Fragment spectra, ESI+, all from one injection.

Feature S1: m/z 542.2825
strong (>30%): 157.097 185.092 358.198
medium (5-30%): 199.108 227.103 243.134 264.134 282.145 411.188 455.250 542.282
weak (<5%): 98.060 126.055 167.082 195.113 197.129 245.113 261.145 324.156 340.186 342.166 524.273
Likely formula C24H39N5O9 ([M+H]+, ion C24H40N5O9+). Likely class: Polypeptides. Retention 2.0 min.
Peak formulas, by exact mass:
157.097 = C7H13N2O2+
185.092 = C8H13N2O3+
195.113 = C10H15N2O2+
197.129 = C10H17N2O2+
199.108 = C9H15N2O3+
227.103 = C10H15N2O4+
243.134 = C11H19N2O4+
264.134 = C13H18N3O3+
282.145 = C13H20N3O4+
358.198 = C16H28N3O6+
411.188 = C18H27N4O7+
455.250 = C21H35N4O7+ (C3H5NO2 lost)
542.282 = C24H40N5O9+ (precursor)
Possible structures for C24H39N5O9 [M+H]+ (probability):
CC(C)CC(NC(=O)C(CCC(=O)O)NC(=O)C1CCCN1C(=O)C1CCCN1C(=O)C(N)CO)C(=O)O (in silico): 0.12
CCC(C)C(NC(=O)C(CCC(=O)O)NC(=O)C1CCCN1C(=O)C1CCCN1C(=O)C(N)CO)C(=O)O (in silico): 0.08
none of these: 0.80

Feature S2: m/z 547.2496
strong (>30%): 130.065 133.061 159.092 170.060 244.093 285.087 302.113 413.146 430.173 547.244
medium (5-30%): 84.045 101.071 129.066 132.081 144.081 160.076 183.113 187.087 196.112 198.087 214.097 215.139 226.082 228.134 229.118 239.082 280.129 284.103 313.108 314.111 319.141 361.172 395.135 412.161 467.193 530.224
Likely formula C25H34N6O8 ([M+H]+, ion C25H35N6O8+). Retention 2.0 min.
Peak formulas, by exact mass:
84.045 = C4H6NO+
101.071 = C4H9N2O+
129.066 = C5H9N2O2+
130.065 = C9H8N+
132.081 = C9H10N+
133.061 = C4H9N2O3+
144.081 = C10H10N+
159.092 = C10H11N2+
160.076 = C10H10NO+
170.060 = C11H8NO+
183.113 = C9H15N2O2+
187.087 = C11H11N2O+
196.112 = C14H14N+
198.087 = C8H12N3O3+
214.097 = C12H12N3O+
215.139 = C10H19N2O3+
226.082 = C9H12N3O4+
228.134 = C10H18N3O3+
229.118 = C10H17N2O4+
239.082 = C14H11N2O2+
244.093 = C9H14N3O5+
280.129 = C13H18N3O4+
284.103 = C15H14N3O3+
302.113 = C15H16N3O4+
313.108 = C18H17O5+
314.111 = C11H16N5O6+
319.141 = C15H19N4O4+
361.172 = C14H25N4O7+
412.161 = C20H22N5O5+
413.146 = C20H21N4O6+
430.173 = C20H24N5O6+
467.193 = C24H27N4O6+ (CH8N2O2 lost)
530.224 = C25H32N5O8+ (NH3 lost)
Possible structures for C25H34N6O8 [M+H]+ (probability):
CC(C)C(NC(=O)C(CCC(N)=O)NC(=O)C(CC(=O)O)NC(=O)C(N)Cc1c[nH]c2ccccc12)C(=O)O (in silico): 0.22
none of these: 0.78

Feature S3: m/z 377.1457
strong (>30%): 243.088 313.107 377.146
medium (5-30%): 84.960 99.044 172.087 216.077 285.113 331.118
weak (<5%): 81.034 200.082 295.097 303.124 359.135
C17H20N4O6, [M+H]+: Riboflavin or an isomer (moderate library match). Cc1cc2nc3c(=O)[nH]c(=O)nc-3n(CC(O)C(O)C(O)CO)c2cc1C. Retention 2.1 min.
Peak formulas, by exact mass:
81.034 = C5H5O+
99.044 = C5H7O2+
172.087 = C10H10N3+
200.082 = C11H10N3O+
216.077 = C11H10N3O2+
243.088 = C12H11N4O2+
359.135 = C17H19N4O5+ (H2O lost)
377.146 = C17H21N4O6+ (precursor)

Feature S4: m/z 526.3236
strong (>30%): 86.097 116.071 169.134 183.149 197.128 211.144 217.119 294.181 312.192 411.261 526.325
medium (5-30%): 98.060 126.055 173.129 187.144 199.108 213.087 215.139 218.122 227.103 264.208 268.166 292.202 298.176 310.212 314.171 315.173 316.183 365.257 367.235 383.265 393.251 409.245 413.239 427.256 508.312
Likely formula C25H43N5O7 ([M+H]+, ion C25H44N5O7+). Likely class: Polypeptides. Retention 2.1 min.
Peak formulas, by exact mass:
86.097 = C5H12N+
98.060 = C5H8NO+
116.071 = C5H10NO2+
126.055 = C6H8NO2+
169.134 = C9H17N2O+
173.129 = C8H17N2O2+
183.149 = C10H19N2O+
187.144 = C9H19N2O2+
197.128 = C10H17N2O2+
199.108 = C9H15N2O3+
211.144 = C11H19N2O2+
213.087 = C9H13N2O4+
215.139 = C10H19N2O3+
217.119 = C9H17N2O4+
227.103 = C10H15N2O4+
268.166 = C13H22N3O3+
292.202 = C16H26N3O2+
294.181 = C15H24N3O3+
298.176 = C14H24N3O4+
310.212 = C16H28N3O3+
312.192 = C15H26N3O4+
314.171 = C14H24N3O5+
316.183 = C9H26N5O7+
367.235 = C18H31N4O4+
383.265 = C19H35N4O4+
393.251 = C20H33N4O4+
409.245 = C20H33N4O5+
411.261 = C20H35N4O5+
413.239 = C19H33N4O6+
427.256 = C20H35N4O6+ (C5H9NO lost)
508.312 = C25H42N5O6+ (H2O lost)
526.325 = C25H44N5O7+ (precursor)

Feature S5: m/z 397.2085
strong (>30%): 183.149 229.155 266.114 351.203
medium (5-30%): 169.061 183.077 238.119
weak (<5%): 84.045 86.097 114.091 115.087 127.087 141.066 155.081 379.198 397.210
Likely formula C18H28N4O6 ([M+H]+, ion C18H29N4O6+). Likely class: Polypeptides. Retention 2.1 min.
Peak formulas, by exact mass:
84.045 = C4H6NO+
141.066 = C6H9N2O2+
169.061 = C7H9N2O3+
183.077 = C8H11N2O3+
183.149 = C10H19N2O+
229.155 = C11H21N2O3+
238.119 = C11H16N3O3+
266.114 = C12H16N3O4+
351.203 = C17H27N4O4+ (CH2O2 lost)
397.210 = C18H29N4O6+ (precursor)
Possible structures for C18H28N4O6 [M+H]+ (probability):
CCC(C)C(NC(=O)C1CCCN1C(=O)CNC(=O)C1CCC(=O)N1)C(=O)O (in silico): 0.18
CC(C)CC(NC(=O)C1CCCN1C(=O)CNC(=O)C1CCC(=O)N1)C(=O)O (in silico): 0.05
none of these: 0.77

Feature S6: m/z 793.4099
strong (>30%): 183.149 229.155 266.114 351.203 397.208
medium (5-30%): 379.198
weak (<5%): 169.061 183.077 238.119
Composition C36H57N8O12+; not identified further. Retention 2.1 min.
Peak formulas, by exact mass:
183.077 = C8H11N2O3+
183.149 = C10H19N2O+
229.155 = C11H21N2O3+
238.119 = C11H16N3O3+
266.114 = C12H16N3O4+
Possible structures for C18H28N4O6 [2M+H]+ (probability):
CCC(C)C(NC(=O)C1CCCN1C(=O)CNC(=O)C1CCC(=O)N1)C(=O)O (in silico): 0.19
CC(C)CC(NC(=O)C1CCCN1C(=O)CNC(=O)C1CCC(=O)N1)C(=O)O (in silico): 0.03
none of these: 0.78

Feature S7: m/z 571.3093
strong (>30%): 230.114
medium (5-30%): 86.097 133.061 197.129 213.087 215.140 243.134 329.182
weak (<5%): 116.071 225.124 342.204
Likely formula C25H42N6O9 ([M+H]+, ion C25H43N6O9+). Likely class: Polypeptides. Retention 2.1 min.
Peak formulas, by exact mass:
86.097 = C5H12N+
133.061 = C4H9N2O3+
197.129 = C10H17N2O2+
213.087 = C9H13N2O4+
215.140 = C10H19N2O3+
230.114 = C9H16N3O4+
243.134 = C11H19N2O4+
Possible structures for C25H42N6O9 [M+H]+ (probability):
CCC(C)C(NC(=O)C(N)CCC(=O)O)C(=O)NC(C(=O)N1CCCC1C(=O)NC(CC(N)=O)C(=O)O)C(C)C: 0.49
none of these: 0.51

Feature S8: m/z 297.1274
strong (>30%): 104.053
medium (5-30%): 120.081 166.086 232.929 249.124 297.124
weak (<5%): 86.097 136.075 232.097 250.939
Level 3: C14H20N2O3S | [M+H]+ | H-Met-Phe-OH or isomer | CSCCC(N)C(=O)NC(Cc1ccccc1)C(=O)O. (Carboxylic acids and derivatives). Retention 2.1 min.
Peak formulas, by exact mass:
86.097 = C5H12N+
104.053 = C4H10NS+
120.081 = C8H10N+
166.086 = C9H12NO2+
232.097 = C13H14NO3+ (CH7NS lost)
249.124 = C13H17N2O3+ (CH4S lost)
297.124 = C14H21N2O3S+ (precursor)

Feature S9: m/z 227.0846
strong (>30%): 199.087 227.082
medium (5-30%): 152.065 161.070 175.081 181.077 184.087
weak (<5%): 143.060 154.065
No confident match or formula. Retention 2.1 min.

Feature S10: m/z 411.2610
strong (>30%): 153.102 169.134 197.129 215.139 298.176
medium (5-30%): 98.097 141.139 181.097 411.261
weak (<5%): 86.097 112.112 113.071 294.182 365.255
Likely formula C20H34N4O5 ([M+H]+, ion C20H35N4O5+). Likely class: Polypeptides. Retention 2.1 min.
Peak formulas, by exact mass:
98.097 = C6H12N+
112.112 = C7H14N+
141.139 = C8H17N2+
153.102 = C8H13N2O+
169.134 = C9H17N2O+
181.097 = C9H13N2O2+
197.129 = C10H17N2O2+
215.139 = C10H19N2O3+
298.176 = C14H24N3O4+
411.261 = C20H35N4O5+ (precursor)

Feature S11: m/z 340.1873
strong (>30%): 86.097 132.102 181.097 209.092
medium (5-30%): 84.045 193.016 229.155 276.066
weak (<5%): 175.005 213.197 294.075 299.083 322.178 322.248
Likely formula C16H25N3O5 ([M+H]+, ion C16H26N3O5+). Retention 2.1 min.
Peak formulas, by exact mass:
84.045 = C4H6NO+
86.097 = C5H12N+
132.102 = C6H14NO2+
181.097 = C9H13N2O2+
209.092 = C10H13N2O3+
229.155 = C11H21N2O3+
Possible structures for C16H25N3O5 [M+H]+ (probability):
CC(C)CC(NC(=O)C1CCCN1C(=O)C1CCC(=O)N1)C(=O)O (in silico): 0.08
CCC(C)C(NC(=O)C1CCCN1C(=O)C1CCC(=O)N1)C(=O)O (in silico): 0.06
none of these: 0.86

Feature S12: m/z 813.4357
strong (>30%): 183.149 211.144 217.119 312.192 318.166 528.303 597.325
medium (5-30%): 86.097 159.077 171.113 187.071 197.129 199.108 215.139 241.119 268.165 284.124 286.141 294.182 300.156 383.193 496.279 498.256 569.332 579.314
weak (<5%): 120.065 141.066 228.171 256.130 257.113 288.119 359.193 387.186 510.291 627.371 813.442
Likely formula C36H60N8O13 ([M+H]+, ion C36H61N8O13+). Retention 2.1 min.
Peak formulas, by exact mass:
86.097 = C5H12N+
141.066 = C6H9N2O2+
159.077 = C6H11N2O3+
171.113 = C8H15N2O2+
183.149 = C10H19N2O+
187.071 = C7H11N2O4+
197.129 = C10H17N2O2+
199.108 = C9H15N2O3+
211.144 = C11H19N2O2+
215.139 = C10H19N2O3+
217.119 = C9H17N2O4+
228.171 = C11H22N3O2+
257.113 = C11H17N2O5+
268.165 = C13H22N3O3+
284.124 = C12H18N3O5+
294.182 = C15H24N3O3+
813.442 = C36H61N8O13+ (precursor)

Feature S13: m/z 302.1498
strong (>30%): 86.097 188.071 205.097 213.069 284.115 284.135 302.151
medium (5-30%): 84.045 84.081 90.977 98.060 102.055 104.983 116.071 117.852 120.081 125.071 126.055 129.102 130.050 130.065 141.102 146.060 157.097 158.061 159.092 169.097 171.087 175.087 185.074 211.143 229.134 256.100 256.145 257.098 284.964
Likely formula C16H19N3O3 ([M+H]+, ion C16H20N3O3+). Likely class: Carboxylic acids and derivatives. Retention 2.2 min.
Peak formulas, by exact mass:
84.045 = C4H6NO+
84.081 = C5H10N+
86.097 = C5H12N+
98.060 = C5H8NO+
102.055 = C4H8NO2+
116.071 = C5H10NO2+
120.081 = C8H10N+
125.071 = C6H9N2O+
126.055 = C6H8NO2+
129.102 = C6H13N2O+
130.050 = C5H8NO3+
130.065 = C9H8N+
141.102 = C7H13N2O+
146.060 = C9H8NO+
157.097 = C7H13N2O2+
158.061 = C10H8NO+
159.092 = C10H11N2+
169.097 = C8H13N2O2+
175.087 = C10H11N2O+
188.071 = C11H10NO2+
205.097 = C11H13N2O2+ (C5H7NO lost)
229.134 = C14H17N2O+ (C2H3NO2 lost)
256.145 = C15H18N3O+ (CH2O2 lost)
284.115 = C16H16N2O3+•
302.151 = C16H20N3O3+ (precursor)
Possible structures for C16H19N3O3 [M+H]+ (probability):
prolyltryptophan, O=C(O)C(Cc1c[nH]c2ccccc12)NC(=O)C1CCCN1: 0.49
none of these: 0.51

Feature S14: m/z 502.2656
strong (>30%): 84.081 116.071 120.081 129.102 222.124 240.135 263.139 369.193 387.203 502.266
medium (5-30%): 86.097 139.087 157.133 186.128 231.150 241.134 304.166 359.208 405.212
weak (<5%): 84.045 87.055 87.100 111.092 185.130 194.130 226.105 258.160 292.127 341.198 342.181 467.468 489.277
Likely formula C25H35N5O6 ([M+H]+, ion C25H36N5O6+). Retention 2.2 min.
Peak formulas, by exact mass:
84.081 = C5H10N+
86.097 = C5H12N+
116.071 = C5H10NO2+
120.081 = C8H10N+
129.102 = C6H13N2O+
139.087 = C7H11N2O+
157.133 = C8H17N2O+
186.128 = C13H16N+
222.124 = C11H16N3O2+
231.150 = C14H19N2O+
240.135 = C11H18N3O3+
241.134 = C15H17N2O+
258.160 = C15H20N3O+
263.139 = C14H19N2O3+
304.166 = C16H22N3O3+
359.208 = C19H27N4O3+
369.193 = C20H25N4O3+
387.203 = C20H27N4O4+
502.266 = C25H36N5O6+ (precursor)
Possible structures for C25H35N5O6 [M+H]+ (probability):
NCCCCC(NC(=O)C1CCC(=O)N1)C(=O)NC(Cc1ccccc1)C(=O)N1CCCC1C(=O)O (in silico): 0.20
none of these: 0.80

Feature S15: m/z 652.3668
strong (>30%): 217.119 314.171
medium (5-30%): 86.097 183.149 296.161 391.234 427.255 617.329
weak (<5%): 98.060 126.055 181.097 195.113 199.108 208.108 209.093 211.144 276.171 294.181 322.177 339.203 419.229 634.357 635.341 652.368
Likely formula C30H49N7O9 ([M+H]+, ion C30H50N7O9+). Retention 2.2 min.
Peak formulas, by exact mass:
86.097 = C5H12N+
126.055 = C6H8NO2+
183.149 = C10H19N2O+
195.113 = C10H15N2O2+
199.108 = C9H15N2O3+
208.108 = C10H14N3O2+
211.144 = C11H19N2O2+
217.119 = C9H17N2O4+
296.161 = C14H22N3O4+
427.255 = C20H35N4O6+
617.329 = C30H45N6O8+ (H2O + NH3 lost)
652.368 = C30H50N7O9+ (precursor)
Possible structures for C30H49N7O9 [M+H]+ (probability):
CC(C)CC(NC(=O)C1CCCN1C(=O)C(N)CCC(N)=O)C(=O)N1CCCC1C(=O)N1CCCC1C(=O)NC(C(=O)O)C(C)O (in silico): 0.16
none of these: 0.84

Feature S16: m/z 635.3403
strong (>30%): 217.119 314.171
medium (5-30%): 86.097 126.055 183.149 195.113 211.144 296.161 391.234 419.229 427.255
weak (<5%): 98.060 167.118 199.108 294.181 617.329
Likely formula C30H46N6O9 ([M+H]+, ion C30H47N6O9+). Likely class: Polypeptides. Retention 2.2 min.
Peak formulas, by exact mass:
86.097 = C5H12N+
126.055 = C6H8NO2+
183.149 = C10H19N2O+
195.113 = C10H15N2O2+
199.108 = C9H15N2O3+
211.144 = C11H19N2O2+
217.119 = C9H17N2O4+
296.161 = C14H22N3O4+
314.171 = C14H24N3O5+
427.255 = C20H35N4O6+
617.329 = C30H45N6O8+ (H2O lost)
Possible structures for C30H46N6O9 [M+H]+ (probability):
CC(C)CC(NC(=O)C1CCCN1C(=O)C1CCC(=O)N1)C(=O)N1CCCC1C(=O)N1CCCC1C(=O)NC(C(=O)O)C(C)O (in silico): 0.13
CCC(C)C(NC(=O)C1CCCN1C(=O)C1CCC(=O)N1)C(=O)N1CCCC1C(=O)N1CCCC1C(=O)NC(C(=O)O)C(C)O (in silico): 0.03
none of these: 0.84

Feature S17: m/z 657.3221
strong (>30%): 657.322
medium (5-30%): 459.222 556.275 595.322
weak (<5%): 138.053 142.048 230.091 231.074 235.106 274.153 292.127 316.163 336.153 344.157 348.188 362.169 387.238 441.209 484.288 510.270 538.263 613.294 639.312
Likely formula C30H46N6O9 ([M+Na]+, ion C30H46N6NaO9+). Likely class: Polypeptides. Retention 2.2 min.
Peak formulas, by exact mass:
235.106 = C10H16N2NaO3+
274.153 = C13H21N3NaO2+
292.127 = C12H19N3NaO4+
316.163 = C15H23N3NaO3+
336.153 = C14H23N3NaO5+
595.322 = C29H44N6NaO6+ (CH2O3 lost)
613.294 = C28H42N6NaO8+ (C2H4O lost)
639.312 = C30H44N6NaO8+ (H2O lost)
657.322 = C30H46N6NaO9+ (precursor)
Possible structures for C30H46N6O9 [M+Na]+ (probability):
CC(C)CC(NC(=O)C1CCCN1C(=O)C1CCC(=O)N1)C(=O)N1CCCC1C(=O)N1CCCC1C(=O)NC(C(=O)O)C(C)O (in silico): 0.13
CCC(C)C(NC(=O)C1CCCN1C(=O)C1CCC(=O)N1)C(=O)N1CCCC1C(=O)N1CCCC1C(=O)NC(C(=O)O)C(C)O (in silico): 0.07
none of these: 0.80

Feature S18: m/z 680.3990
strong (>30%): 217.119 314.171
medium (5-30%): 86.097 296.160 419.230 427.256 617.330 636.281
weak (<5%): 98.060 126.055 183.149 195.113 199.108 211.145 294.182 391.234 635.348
No annotation. Retention 2.2 min.

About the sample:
Source: Bacillus subtilis
Mass spectrometer: Q Exactive
Study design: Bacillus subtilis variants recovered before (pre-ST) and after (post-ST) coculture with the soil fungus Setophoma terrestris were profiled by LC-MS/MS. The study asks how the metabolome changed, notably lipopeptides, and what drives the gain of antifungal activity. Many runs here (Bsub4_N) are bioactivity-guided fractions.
Study: Bacillus-Fungus interaction IV
